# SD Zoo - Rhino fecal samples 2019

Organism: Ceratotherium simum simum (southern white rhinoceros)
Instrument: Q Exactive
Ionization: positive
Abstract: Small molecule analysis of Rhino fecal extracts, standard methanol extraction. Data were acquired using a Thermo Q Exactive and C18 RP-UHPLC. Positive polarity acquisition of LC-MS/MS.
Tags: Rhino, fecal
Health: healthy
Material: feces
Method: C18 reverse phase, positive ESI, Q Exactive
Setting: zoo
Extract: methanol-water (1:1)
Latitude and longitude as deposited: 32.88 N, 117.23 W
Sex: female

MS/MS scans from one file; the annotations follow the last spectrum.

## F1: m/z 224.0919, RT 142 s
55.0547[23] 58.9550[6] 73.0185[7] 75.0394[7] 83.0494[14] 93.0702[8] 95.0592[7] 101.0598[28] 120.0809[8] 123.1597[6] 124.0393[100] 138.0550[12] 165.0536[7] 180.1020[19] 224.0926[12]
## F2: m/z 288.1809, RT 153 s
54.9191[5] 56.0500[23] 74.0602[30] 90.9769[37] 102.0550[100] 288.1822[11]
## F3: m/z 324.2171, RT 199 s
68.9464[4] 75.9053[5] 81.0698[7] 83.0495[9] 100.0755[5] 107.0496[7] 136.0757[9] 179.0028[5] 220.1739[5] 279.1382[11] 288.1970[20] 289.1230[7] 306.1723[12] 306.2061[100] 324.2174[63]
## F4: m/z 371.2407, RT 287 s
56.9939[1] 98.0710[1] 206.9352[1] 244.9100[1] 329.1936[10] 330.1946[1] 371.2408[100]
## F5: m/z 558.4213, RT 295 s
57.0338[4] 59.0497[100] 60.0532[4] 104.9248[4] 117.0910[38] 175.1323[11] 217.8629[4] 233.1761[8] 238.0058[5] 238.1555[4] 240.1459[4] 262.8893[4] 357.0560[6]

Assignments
F1 (224.0919): C11H14NO4+; most likely C11H14NO4 as [M]+. No structure assigned.
Possible structures for C11H14NO4 [M]+ (probability): 0.15 O=C(O)CCCC[n+]1cccc(C(=O)O)c1 (in silico); 0.85 other
F2 (288.1809): C14H26NO5+; most likely C14H25NO5 as [M+H]+. No structure assigned. Class: Carboxylic acids and derivatives.
F3 (324.2171): C18H30NO4+; most likely C18H29NO4 as [M+H]+. No structure assigned.
F4 (371.2407): Peaks explained: 329.1936 C15H30NaO6+, 56.9939 H2NaO2+. The ion is C18H36NaO6+.
F5 (558.4213): Assigned ions: 175.1323 C9H19O3+, 117.0910 C6H13O2+, 59.0497 C3H7O+. PPG (9), CC(O)COC(C)COC(C)COC(C)COC(C)COC(C)COC(C)COC(C)COC(C)CO; C27H56O10, [M+NH4]+. No standard was run. Class: Organooxygen compounds.
Possible structures for C27H56O10 [M+NH4]+ (probability): 0.95 PPG (9), CC(O)COC(C)COC(C)COC(C)COC(C)COC(C)COC(C)COC(C)COC(C)CO; 0.05 other
